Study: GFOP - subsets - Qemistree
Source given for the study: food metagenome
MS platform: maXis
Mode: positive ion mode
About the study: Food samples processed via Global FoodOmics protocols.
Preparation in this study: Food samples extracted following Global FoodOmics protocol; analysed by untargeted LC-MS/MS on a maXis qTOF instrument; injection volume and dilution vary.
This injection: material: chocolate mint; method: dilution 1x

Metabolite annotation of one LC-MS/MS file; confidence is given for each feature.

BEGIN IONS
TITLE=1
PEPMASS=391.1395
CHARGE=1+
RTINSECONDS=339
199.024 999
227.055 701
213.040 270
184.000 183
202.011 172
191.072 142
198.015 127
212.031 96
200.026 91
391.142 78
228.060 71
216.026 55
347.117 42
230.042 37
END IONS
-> C20H23O8+; most likely C20H22O8 as [M+H]+. No structure assigned.
Peak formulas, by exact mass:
184.000 C7H4O6+•
199.024 C8H7O6+
202.011 C7H6O7+•
213.040 C9H9O6+
227.055 C10H11O6+
391.142 C20H23O8+ precursor

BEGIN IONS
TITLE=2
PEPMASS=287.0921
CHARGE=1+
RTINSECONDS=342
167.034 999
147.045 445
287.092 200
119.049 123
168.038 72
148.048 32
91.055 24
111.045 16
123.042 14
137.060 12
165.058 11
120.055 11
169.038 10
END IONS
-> [M+H]+ of Sakuranetin (C16H14O5); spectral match. COc1cc(O)c2c(c1)OC(c1ccc(O)cc1)CC2=O. Belongs to Flavonoids.
Peak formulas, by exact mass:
91.055 C7H7+ benzyl/tropylium
111.045 C6H7O2+
119.049 C8H7O+
147.045 C9H7O2+
167.034 C8H7O4+
287.092 C16H15O5+ precursor

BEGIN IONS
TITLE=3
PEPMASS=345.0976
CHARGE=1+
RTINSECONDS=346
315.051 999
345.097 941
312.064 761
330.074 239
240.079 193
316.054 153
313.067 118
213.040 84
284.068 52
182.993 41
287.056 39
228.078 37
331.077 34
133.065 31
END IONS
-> Tentative: Nevadensin (C18H16O7, [M+H]+), COc1ccc(-c2cc(=O)c3c(O)c(OC)c(O)c(OC)c3o2)cc1, or a close isomer. Compound class: Phenylpropanoids and polyketides / Flavonoids.
Peak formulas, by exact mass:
133.065 C9H9O+
213.040 C9H9O6+
287.056 C15H11O6+ (loss of C3H6O)
312.064 C17H12O6+•
315.051 C16H11O7+ (loss of C2H6)
330.074 C17H14O7+•
345.097 C18H17O7+ precursor

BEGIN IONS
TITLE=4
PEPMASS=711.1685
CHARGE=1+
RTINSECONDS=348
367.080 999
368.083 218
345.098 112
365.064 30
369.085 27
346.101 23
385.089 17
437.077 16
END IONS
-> The ion is C36H32NaO14+.
Peak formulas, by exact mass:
345.098 C18H17O7+
367.080 C18H16NaO7+

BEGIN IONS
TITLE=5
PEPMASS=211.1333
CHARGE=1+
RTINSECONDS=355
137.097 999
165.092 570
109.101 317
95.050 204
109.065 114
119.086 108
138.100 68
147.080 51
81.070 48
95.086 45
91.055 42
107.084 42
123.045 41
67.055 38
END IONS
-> C12H19O3+; most likely C12H18O3 as [M+H]+. No structure assigned.
Peak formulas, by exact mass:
81.070 C6H9+
91.055 C7H7+
95.050 C6H7O+
95.086 C7H11+
109.065 C7H9O+
109.101 C8H13+
119.086 C9H11+ (loss of C3H8O3)
123.045 C7H7O2+ (loss of C5H12O)
137.097 C9H13O+ (loss of C3H6O2)
165.092 C10H13O2+ (loss of C2H6O)

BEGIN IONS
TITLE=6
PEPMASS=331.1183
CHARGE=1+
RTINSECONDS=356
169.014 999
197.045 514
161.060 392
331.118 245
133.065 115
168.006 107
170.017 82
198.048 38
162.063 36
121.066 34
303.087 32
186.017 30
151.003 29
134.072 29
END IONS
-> C18H19O6+; most likely C18H18O6 as [M+H]+. No structure assigned. Class: Flavonoids.
Peak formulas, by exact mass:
133.065 C9H9O+
161.060 C10H9O2+
168.006 C7H4O5+•
169.014 C7H5O5+
197.045 C9H9O5+
331.118 C18H19O6+ precursor

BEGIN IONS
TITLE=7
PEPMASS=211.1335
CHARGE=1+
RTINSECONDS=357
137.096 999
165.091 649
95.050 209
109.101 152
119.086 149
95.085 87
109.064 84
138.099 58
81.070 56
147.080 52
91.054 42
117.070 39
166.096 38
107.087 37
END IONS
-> C12H19O3+; most likely C12H18O3 as [M+H]+. No structure assigned.
Peak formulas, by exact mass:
81.070 C6H9+
91.054 C7H7+
95.050 C6H7O+
109.064 C7H9O+
109.101 C8H13+
119.086 C9H11+ (loss of C3H8O3)
137.096 C9H13O+ (loss of C3H6O2)
147.080 C10H11O+ (loss of C2H8O2)
165.091 C10H13O2+ (loss of C2H6O)

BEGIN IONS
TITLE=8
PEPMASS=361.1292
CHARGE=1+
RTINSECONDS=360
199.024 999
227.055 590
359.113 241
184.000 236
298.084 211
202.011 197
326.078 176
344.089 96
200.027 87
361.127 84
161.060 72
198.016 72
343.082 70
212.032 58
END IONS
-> C19H21O7+; most likely C19H20O7 as [M+H]+. No structure assigned.
Peak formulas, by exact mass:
161.060 C10H9O2+
184.000 C7H4O6+•
199.024 C8H7O6+
202.011 C7H6O7+•
227.055 C10H11O6+
298.084 C17H14O5+•
361.127 C19H21O7+ precursor
